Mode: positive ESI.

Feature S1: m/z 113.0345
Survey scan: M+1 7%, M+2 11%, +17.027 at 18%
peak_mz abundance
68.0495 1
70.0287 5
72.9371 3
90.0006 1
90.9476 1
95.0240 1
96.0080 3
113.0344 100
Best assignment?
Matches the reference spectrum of Uracil. Formula C4H4N2O2, ion [M+H]+, structure O=c1cc[nH]c(=O)[nH]1. (Diazines). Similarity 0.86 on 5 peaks. Observed at 60 s. Energy setting: 30.
Annotated peaks: 70.0287 = C3H4NO+ loss of HNCO | 95.0240 = C4H3N2O+ loss of H2O | 96.0080 = C4H2NO2+ loss of NH3 | 113.0344 = precursor

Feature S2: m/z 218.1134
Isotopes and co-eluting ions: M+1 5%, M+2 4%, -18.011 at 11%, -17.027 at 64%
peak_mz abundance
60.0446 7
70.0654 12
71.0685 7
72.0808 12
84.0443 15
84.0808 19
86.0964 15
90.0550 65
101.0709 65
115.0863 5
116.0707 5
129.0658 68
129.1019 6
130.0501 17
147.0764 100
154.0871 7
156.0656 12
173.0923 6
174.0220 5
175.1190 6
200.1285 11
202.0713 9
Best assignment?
Likely formula C8H15N3O4 ([M+H]+, ion C8H16N3O4+). Observed at 54 s. Energy setting: 30.
Annotated peaks: 60.0446 = C2H6NO+ | 70.0654 = C4H8N+ | 72.0808 = C4H10N+ | 84.0443 = C4H6NO+ | 84.0808 = C5H10N+ | 86.0964 = C5H12N+ | 90.0550 = C3H8NO2+ | 101.0709 = C4H9N2O+ | 115.0863 = C5H11N2O+ | 116.0707 = C5H10NO2+ | 129.0658 = C5H9N2O2+ loss of C3H7NO2 | 129.1019 = C6H13N2O+ loss of C2H3NO3 | 130.0501 = C5H8NO3+ loss of C3H8N2O | 147.0764 = C5H11N2O3+ loss of C3H5NO | 156.0656 = C7H10NO3+ loss of CH6N2O | 173.0923 = C7H13N2O3+ loss of CH3NO

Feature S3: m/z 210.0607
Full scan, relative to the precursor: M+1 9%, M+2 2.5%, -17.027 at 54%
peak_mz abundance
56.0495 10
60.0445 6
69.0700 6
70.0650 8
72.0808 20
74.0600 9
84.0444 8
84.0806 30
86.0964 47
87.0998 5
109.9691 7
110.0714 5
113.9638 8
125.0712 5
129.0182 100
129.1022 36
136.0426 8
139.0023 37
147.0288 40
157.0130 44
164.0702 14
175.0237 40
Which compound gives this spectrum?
Composition C6H12NO7+; not identified further. Observed at 58 s. Energy setting: 30.
Annotated peaks: 69.0700 = C5H9+ | 129.0182 = C5H5O4+ loss of CH7NO3 | 147.0288 = C5H7O5+ loss of CH5NO2 | 157.0130 = C6H5O5+ loss of 2 H2O + NH3 | 175.0237 = C6H7O6+ loss of H2O + NH3

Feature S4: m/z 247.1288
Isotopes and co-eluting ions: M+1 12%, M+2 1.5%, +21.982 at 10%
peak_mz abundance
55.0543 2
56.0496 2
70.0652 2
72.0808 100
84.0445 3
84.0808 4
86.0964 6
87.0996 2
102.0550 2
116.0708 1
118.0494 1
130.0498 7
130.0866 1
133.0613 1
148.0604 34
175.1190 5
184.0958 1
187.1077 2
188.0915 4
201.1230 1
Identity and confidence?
Level 2: Val-Glu | C10H18N2O5 | [M+H]+ | C(N)(C(=O)NC(CCC(=O)O)C(=O)O)C(C)C. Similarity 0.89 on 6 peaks. Observed at 57 s. Energy setting: 30.
Annotated peaks: 55.0543 = C4H7+ | 72.0808 = C4H10N+ valine immonium | 84.0445 = C4H6NO+ | 102.0550 = C4H8NO2+ | 130.0498 = C5H8NO3+ | 148.0604 = C5H10NO4+ loss of C5H9NO

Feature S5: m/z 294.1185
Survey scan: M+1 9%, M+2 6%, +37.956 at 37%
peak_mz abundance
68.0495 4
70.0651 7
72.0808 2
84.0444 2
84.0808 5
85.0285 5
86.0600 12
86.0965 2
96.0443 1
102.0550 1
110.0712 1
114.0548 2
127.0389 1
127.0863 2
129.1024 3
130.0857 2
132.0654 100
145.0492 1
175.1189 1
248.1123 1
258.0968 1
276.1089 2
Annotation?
Likely formula C11H19NO8 ([M+H]+, ion C11H20NO8+). Observed at 58 s. Energy setting: 30.
Annotated peaks: 68.0495 = C4H6N+ | 70.0651 = C4H8N+ | 84.0808 = C5H10N+ | 85.0285 = C4H5O2+ | 86.0600 = C4H8NO+ | 132.0654 = C5H10NO3+
Possible structures for C11H19NO8 [M+H]+ (probability): 15% 4-Hydroxyproline galactoside, O=C(O)C1CC(OC2OC(CO)C(O)C(O)C2O)CN1 | 5% Galactosyl 4-hydroxyproline, O=C(OC1OC(CO)C(O)C(O)C1O)C1CC(O)CN1 | 80% other

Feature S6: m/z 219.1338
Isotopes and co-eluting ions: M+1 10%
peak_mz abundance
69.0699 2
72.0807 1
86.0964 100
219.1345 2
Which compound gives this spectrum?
Likely formula C9H18N2O4 ([M+H]+, ion C9H19N2O4+). Class: Carboxylic acids and derivatives. Observed at 59 s. Energy setting: 30.
Annotated peaks: 86.0964 = C5H12N+ | 219.1345 = precursor
Possible structures for C9H18N2O4 [M+H]+ (probability): 19% isoleucylserine, CCC(C)C(N)C(=O)NC(CO)C(=O)O | 81% other

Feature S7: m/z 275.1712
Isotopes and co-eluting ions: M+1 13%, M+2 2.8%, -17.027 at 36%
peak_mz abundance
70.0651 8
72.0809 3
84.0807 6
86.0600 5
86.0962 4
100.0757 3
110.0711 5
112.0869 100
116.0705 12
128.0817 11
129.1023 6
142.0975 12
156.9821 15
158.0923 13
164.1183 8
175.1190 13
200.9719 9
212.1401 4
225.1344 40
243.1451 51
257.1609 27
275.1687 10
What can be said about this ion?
Likely formula C11H22N4O4 ([M+H]+, ion C11H23N4O4+). Observed at 60 s. Energy setting: 30.
Annotated peaks: 70.0651 = C4H8N+ | 84.0807 = C5H10N+ | 86.0600 = C4H8NO+ | 110.0711 = C5H8N3+ | 112.0869 = C5H10N3+ | 116.0705 = C5H10NO2+ | 128.0817 = C5H10N3O+ | 129.1023 = C6H13N2O+ | 142.0975 = C6H12N3O+ | 158.0923 = C6H12N3O2+ | 164.1183 = C9H14N3+ | 175.1190 = C6H15N4O2+ | 225.1344 = C10H17N4O2+ loss of CH6O2 | 243.1451 = C10H19N4O3+ loss of CH4O | 257.1609 = C11H21N4O3+ loss of H2O | 275.1687 = precursor

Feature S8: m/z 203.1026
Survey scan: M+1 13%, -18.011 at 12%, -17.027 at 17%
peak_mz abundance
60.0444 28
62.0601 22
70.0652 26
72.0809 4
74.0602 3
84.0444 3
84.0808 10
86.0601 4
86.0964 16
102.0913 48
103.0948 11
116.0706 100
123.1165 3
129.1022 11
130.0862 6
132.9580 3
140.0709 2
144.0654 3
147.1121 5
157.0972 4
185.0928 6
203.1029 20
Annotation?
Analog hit: H-thr-pro-oh | CC(O)C(N)C(=O)N1CCCC1C(=O)O | [M+H]+ | delta -14.0157 | -CH2. Formula C8H14N2O4, [M+H]+. The scaffold is a hypothesis. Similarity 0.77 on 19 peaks. Observed at 57 s. Energy setting: 30.
Annotated peaks: 60.0444 = C2H6NO+ | 70.0652 = C4H8N+ | 72.0809 = C4H10N+ | 74.0602 = C3H8NO+ | 84.0444 = C4H6NO+ | 84.0808 = C5H10N+ | 86.0601 = C4H8NO+ | 86.0964 = C5H12N+ | 116.0706 = C5H10NO2+ loss of C3H5NO2 | 129.1022 = C6H13N2O+ loss of C2H2O3 | 130.0862 = C6H12NO2+ loss of C2H3NO2 | 140.0709 = C7H10NO2+ loss of CH5NO2 | 144.0654 = C6H10NO3+ loss of C2H5NO | 147.1121 = C6H15N2O2+ loss of C2O2 | 157.0972 = C7H13N2O2+ loss of CH2O2 | 185.0928 = C8H13N2O3+ loss of H2O | 203.1029 = precursor

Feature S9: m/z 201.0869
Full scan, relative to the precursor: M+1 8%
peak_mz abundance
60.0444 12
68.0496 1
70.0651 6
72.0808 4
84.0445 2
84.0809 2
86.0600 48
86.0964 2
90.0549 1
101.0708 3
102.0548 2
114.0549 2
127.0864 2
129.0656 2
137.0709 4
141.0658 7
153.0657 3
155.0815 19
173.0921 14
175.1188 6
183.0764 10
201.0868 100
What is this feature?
Likely formula C8H12N2O4 ([M+H]+, ion C8H13N2O4+). Observed at 56 s. Energy setting: 30.
Annotated peaks: 60.0444 = C2H6NO+ | 70.0651 = C4H8N+ | 72.0808 = C4H10N+ | 84.0445 = C4H6NO+ | 86.0600 = C4H8NO+ | 86.0964 = C5H12N+ | 101.0708 = C4H9N2O+ | 114.0549 = C5H8NO2+ loss of C3H5NO2 | 127.0864 = C6H11N2O+ loss of C2H2O3 | 137.0709 = C7H9N2O+ loss of CH2O2 + H2O | 141.0658 = C6H9N2O2+ loss of C2H4O2 | 153.0657 = C7H9N2O2+ loss of CH4O2 | 155.0815 = C7H11N2O2+ loss of CH2O2 | 173.0921 = C7H13N2O3+ loss of CO | 183.0764 = C8H11N2O3+ loss of H2O | 201.0868 = precursor
Possible structures (probability): 27% O=C1C(CO)N=C(O)C2CC(O)CN12 as [M+H]+ | 4% 1-acetyl-3-(hydroxymethyl)-6-methylpiperazine-2,5-dione, CC(=O)N1C(=O)C(CO)NC(=O)C1C as [M+H]+ | 4% Serinyl-Hydroxyproline, NC(CO)C(=O)N1CC(O)CC1C(=O)O as [M+H-H2O]+ | 3% Hydroxyprolyl-Serine, O=C(O)C(CO)NC(=O)C1CC(O)CN1 as [M+H-H2O]+ | 62% other

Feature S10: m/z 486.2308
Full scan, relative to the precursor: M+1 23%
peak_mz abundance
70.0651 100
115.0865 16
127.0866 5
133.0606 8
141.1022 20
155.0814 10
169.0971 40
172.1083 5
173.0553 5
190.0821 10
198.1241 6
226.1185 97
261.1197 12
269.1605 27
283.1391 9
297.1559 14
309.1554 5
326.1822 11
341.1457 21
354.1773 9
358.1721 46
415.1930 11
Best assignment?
Likely formula C19H31N7O8 ([M+H]+, ion C19H32N7O8+). Class: Polypeptides. Observed at 60 s. Energy setting: 30.
Annotated peaks: 70.0651 = C4H8N+ | 115.0865 = C5H11N2O+ | 127.0866 = C6H11N2O+ | 133.0606 = C4H9N2O3+ | 141.1022 = C7H13N2O+ | 155.0814 = C7H11N2O2+ | 169.0971 = C8H13N2O2+ | 172.1083 = C7H14N3O2+ | 173.0553 = C6H9N2O4+ | 190.0821 = C6H12N3O4+ | 198.1241 = C9H16N3O2+ | 226.1185 = C10H16N3O3+ | 261.1197 = C9H17N4O5+ | 269.1605 = C12H21N4O3+ | 297.1559 = C13H21N4O4+ | 309.1554 = C14H21N4O4+ | 326.1822 = C14H24N5O4+ | 341.1457 = C14H21N4O6+ | 354.1773 = C15H24N5O5+ | 358.1721 = C14H24N5O6+ | 415.1930 = C16H27N6O7+ loss of C3H5NO
Possible structures for C19H31N7O8 [M+H]+ (probability): 11% CC(N)C(=O)NCC(=O)N1CCCC1C(=O)NC(C)C(=O)NCC(=O)NC(CC(N)=O)C(=O)O (in silico) | 89% other

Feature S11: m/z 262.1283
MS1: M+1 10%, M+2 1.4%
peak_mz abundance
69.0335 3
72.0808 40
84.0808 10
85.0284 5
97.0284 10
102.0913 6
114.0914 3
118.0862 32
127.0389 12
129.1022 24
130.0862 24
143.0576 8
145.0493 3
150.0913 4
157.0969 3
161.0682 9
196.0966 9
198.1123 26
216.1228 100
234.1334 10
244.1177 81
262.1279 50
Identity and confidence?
Composition C11H20NO6+; not identified further. Class: Carboxylic acids and derivatives. Observed at 56 s. Energy setting: 30.
Annotated peaks: 72.0808 = C4H10N+ | 84.0808 = C5H10N+ | 85.0284 = C4H5O2+ | 97.0284 = C5H5O2+ | 102.0913 = C5H12NO+ | 118.0862 = C5H12NO2+ | 127.0389 = C6H7O3+ | 130.0862 = C6H12NO2+ | 196.0966 = C10H14NO3+ loss of CH6O3 | 198.1123 = C10H16NO3+ loss of CH2O2 + H2O | 216.1228 = C10H18NO4+ loss of CH2O2 | 234.1334 = C10H20NO5+ loss of CO | 244.1177 = C11H18NO5+ loss of H2O | 262.1279 = precursor

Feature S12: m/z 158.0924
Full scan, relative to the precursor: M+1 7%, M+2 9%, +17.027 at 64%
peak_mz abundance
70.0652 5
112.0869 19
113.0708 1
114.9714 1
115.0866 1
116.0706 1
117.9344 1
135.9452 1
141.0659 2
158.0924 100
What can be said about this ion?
Composition C6H12N3O2+; not identified further. Class: Carboxylic acids and derivatives. Observed at 59 s. Energy setting: 30.
Annotated peaks: 70.0652 = C4H8N+ loss of C2H4N2O2 | 112.0869 = C5H10N3+ loss of CH2O2 | 113.0708 = C5H9N2O+ loss of CH3NO | 115.0866 = C5H11N2O+ loss of HNCO | 116.0706 = C5H10NO2+ loss of CH2N2 | 141.0659 = C6H9N2O2+ loss of NH3 | 158.0924 = precursor

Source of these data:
Organism or sample type: Lacticaseibacillus casei
Acquired on: Thermo Orbitrap Exploris 120
Sample metadata: treatment: hydrogen peroxide oxidative stress; medium: MRS; time: 2 hours; method: positive ion mode, reversed phase; material: bacterial cells; genotype: evolved strain; dose: 1.5 mM
Study: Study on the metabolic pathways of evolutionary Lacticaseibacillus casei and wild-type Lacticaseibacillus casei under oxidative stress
